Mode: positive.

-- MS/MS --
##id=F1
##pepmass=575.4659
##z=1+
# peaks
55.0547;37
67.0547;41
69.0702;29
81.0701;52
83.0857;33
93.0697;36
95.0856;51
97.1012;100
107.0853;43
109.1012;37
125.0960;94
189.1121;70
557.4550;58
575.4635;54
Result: Ion formula probably C36H63O5+. Estimated probability 0.90. Retention time: 9.2 min.
Peak formulas, by exact mass: m/z 55.0547 C4H7+; m/z 67.0547 C5H7+; m/z 69.0702 C5H9+; m/z 81.0701 C6H9+; m/z 83.0857 C6H11+; m/z 93.0697 C7H9+; m/z 95.0856 C7H11+; m/z 97.1012 C7H13+; m/z 107.0853 C8H11+; m/z 109.1012 C8H13+; m/z 125.0960 C8H13O+; m/z 189.1121 C9H17O4+; m/z 557.4550 C36H61O4+ loss of H2O; m/z 575.4635 C36H63O5+ (precursor)

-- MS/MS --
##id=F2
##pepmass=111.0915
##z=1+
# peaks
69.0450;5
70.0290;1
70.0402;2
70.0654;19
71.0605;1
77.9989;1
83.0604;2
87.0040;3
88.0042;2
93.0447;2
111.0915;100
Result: Composition C6H11N2+; not identified further. Estimated probability 1.00. Retention time: 11.8 min.
Peak formulas, by exact mass: m/z 69.0450 C3H5N2+ loss of C3H6; m/z 70.0654 C4H8N+ loss of C2H3N; m/z 71.0605 C3H7N2+ loss of C3H4; m/z 83.0604 C4H7N2+ loss of C2H4; m/z 111.0915 C6H11N2+ (precursor)

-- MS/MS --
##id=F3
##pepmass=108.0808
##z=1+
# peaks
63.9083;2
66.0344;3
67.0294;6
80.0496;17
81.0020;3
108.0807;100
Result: Composition C7H10N+; not identified further. Estimated probability 1.00. Retention time: 11.6 min.
Peak formulas, by exact mass: m/z 66.0344 C4H4N+ loss of C3H6; m/z 80.0496 C5H6N+ loss of C2H4; m/z 108.0807 C7H10N+ (precursor)
Structure candidates for C7H10N [M]+, most likely first: 1-ethylpyridin-1-ium, CC[n+]1ccccc1 (30%); none of these (70%)

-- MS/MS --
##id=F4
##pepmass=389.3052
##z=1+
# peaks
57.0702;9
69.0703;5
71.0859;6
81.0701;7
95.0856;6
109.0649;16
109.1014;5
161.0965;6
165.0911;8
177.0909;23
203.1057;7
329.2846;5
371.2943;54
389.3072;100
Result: Composition C25H41O3+; not identified further. Estimated probability 0.98. Retention time: 9.1 min.
Peak formulas, by exact mass: m/z 57.0702 C4H9+; m/z 69.0703 C5H9+; m/z 71.0859 C5H11+; m/z 81.0701 C6H9+; m/z 95.0856 C7H11+; m/z 109.0649 C7H9O+; m/z 109.1014 C8H13+; m/z 161.0965 C11H13O+; m/z 165.0911 C10H13O2+; m/z 177.0909 C11H13O2+; m/z 203.1057 C13H15O2+; m/z 329.2846 C23H37O+ loss of C2H4O2; m/z 371.2943 C25H39O2+ loss of H2O; m/z 389.3072 C25H41O3+ (precursor)

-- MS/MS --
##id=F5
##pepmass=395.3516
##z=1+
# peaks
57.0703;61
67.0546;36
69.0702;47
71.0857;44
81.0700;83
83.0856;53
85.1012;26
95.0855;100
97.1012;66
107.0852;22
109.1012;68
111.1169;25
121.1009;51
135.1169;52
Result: Composition C25H47O3+; not identified further. Class: Fatty Acyls. Estimated probability 1.00. Retention time: 8.7 min.
Peak formulas, by exact mass: m/z 57.0703 C4H9+; m/z 67.0546 C5H7+; m/z 69.0702 C5H9+; m/z 71.0857 C5H11+; m/z 81.0700 C6H9+; m/z 83.0856 C6H11+; m/z 85.1012 C6H13+; m/z 95.0855 C7H11+; m/z 97.1012 C7H13+; m/z 107.0852 C8H11+; m/z 109.1012 C8H13+; m/z 111.1169 C8H15+; m/z 121.1009 C9H13+; m/z 135.1169 C10H15+

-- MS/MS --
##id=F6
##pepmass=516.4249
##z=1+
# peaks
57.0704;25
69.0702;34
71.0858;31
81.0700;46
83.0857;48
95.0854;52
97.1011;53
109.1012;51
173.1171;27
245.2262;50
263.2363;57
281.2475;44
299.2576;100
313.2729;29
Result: Likely formula C29H54O6 ([M+NH4]+, ion C29H58NO6+). Estimated probability 0.96. Retention time: 9.4 min.
Peak formulas, by exact mass: m/z 57.0704 C4H9+; m/z 69.0702 C5H9+; m/z 71.0858 C5H11+; m/z 81.0700 C6H9+; m/z 83.0857 C6H11+; m/z 95.0854 C7H11+; m/z 97.1011 C7H13+; m/z 109.1012 C8H13+; m/z 173.1171 C9H17O3+; m/z 245.2262 C18H29+; m/z 263.2363 C18H31O+; m/z 281.2475 C18H33O2+; m/z 299.2576 C18H35O3+; m/z 313.2729 C19H37O3+

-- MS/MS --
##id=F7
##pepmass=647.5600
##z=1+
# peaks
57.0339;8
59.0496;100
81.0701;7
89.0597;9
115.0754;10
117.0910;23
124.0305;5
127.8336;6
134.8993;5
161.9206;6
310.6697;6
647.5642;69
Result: Level 4: C41H74O5 | [M+H]+. Retention time: 9.5 min.
Peak formulas, by exact mass: m/z 57.0339 C3H5O+; m/z 59.0496 C3H7O+; m/z 81.0701 C6H9+; m/z 115.0754 C6H11O2+; m/z 117.0910 C6H13O2+; m/z 647.5642 C41H75O5+ (precursor)

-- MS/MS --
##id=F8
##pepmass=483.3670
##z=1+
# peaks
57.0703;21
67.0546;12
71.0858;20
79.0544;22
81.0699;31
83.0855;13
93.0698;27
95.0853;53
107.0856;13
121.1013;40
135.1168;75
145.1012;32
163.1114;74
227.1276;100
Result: Likely formula C28H50O6 ([M+H]+, ion C28H51O6+). Estimated probability 0.94. Retention time: 9.2 min.
Peak formulas, by exact mass: m/z 57.0703 C4H9+; m/z 67.0546 C5H7+; m/z 71.0858 C5H11+; m/z 79.0544 C6H7+; m/z 81.0699 C6H9+; m/z 83.0855 C6H11+; m/z 93.0698 C7H9+; m/z 95.0853 C7H11+; m/z 107.0856 C8H11+; m/z 121.1013 C9H13+; m/z 135.1168 C10H15+; m/z 145.1012 C11H13+; m/z 163.1114 C11H15O+; m/z 227.1276 C12H19O4+

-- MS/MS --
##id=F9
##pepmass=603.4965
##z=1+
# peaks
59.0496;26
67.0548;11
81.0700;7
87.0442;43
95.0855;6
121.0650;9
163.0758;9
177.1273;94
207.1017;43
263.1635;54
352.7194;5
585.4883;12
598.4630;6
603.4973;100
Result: Formula only (level 4): C38H66O5, [M+H]+. Retention time: 9.3 min.
Peak formulas, by exact mass: m/z 59.0496 C3H7O+; m/z 67.0548 C5H7+; m/z 81.0700 C6H9+; m/z 87.0442 C4H7O2+; m/z 95.0855 C7H11+; m/z 121.0650 C8H9O+; m/z 163.0758 C10H11O2+; m/z 177.1273 C12H17O+; m/z 207.1017 C12H15O3+; m/z 263.1635 C16H23O3+; m/z 585.4883 C38H65O4+ loss of H2O; m/z 603.4973 C38H67O5+ (precursor)

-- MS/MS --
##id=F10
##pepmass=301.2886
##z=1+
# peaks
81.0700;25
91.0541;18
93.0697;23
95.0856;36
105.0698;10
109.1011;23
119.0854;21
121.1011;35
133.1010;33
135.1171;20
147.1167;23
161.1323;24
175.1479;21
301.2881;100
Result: Composition C22H37+; not identified further. Estimated probability 0.97. Retention time: 8.6 min.
Peak formulas, by exact mass: m/z 81.0700 C6H9+; m/z 91.0541 C7H7+; m/z 93.0697 C7H9+; m/z 95.0856 C7H11+; m/z 105.0698 C8H9+; m/z 109.1011 C8H13+; m/z 119.0854 C9H11+; m/z 121.1011 C9H13+; m/z 133.1010 C10H13+; m/z 135.1171 C10H15+; m/z 147.1167 C11H15+; m/z 161.1323 C12H17+; m/z 175.1479 C13H19+; m/z 301.2881 C22H37+ (precursor)

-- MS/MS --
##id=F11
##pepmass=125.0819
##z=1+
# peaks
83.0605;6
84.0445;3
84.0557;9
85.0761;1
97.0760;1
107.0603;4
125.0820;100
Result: Composition C5H9N4+; not identified further. Estimated probability 1.00. Retention time: 11.8 min.
Peak formulas, by exact mass: m/z 83.0605 C4H7N2+ loss of CH2N2; m/z 84.0557 C3H6N3+ loss of C2H3N; m/z 85.0761 C4H9N2+ loss of CN2; m/z 125.0820 C5H9N4+ (precursor)

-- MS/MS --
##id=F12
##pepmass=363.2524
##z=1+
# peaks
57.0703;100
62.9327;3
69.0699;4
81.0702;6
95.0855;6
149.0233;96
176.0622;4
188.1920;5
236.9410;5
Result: Composition C22H35O4+; not identified further. Estimated probability 1.00. Retention time: 8.6 min.
Peak formulas, by exact mass: m/z 57.0703 C4H9+; m/z 69.0699 C5H9+; m/z 81.0702 C6H9+; m/z 95.0855 C7H11+; m/z 149.0233 C8H5O3+

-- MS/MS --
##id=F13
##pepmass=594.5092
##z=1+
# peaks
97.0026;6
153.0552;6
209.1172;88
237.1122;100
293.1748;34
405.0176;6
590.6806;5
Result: Level 4: C36H68NO5+. Retention time: 10.4 min.
Peak formulas, by exact mass: m/z 153.0552 C8H9O3+; m/z 209.1172 C12H17O3+; m/z 237.1122 C13H17O4+; m/z 293.1748 C17H25O4+

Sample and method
Organism or sample type: Mus musculus
Acquired on: Q Exactive
This injection: material: serum; method: C18 reverse phase, positive mode, Q Exactive; strain: C57BL/6N; extract: methanol-water (4:1); treatment: sleep deprivation
Dataset: ONR Primary - plasma
Tags: sleep, GNPS, plasma, metabolomics
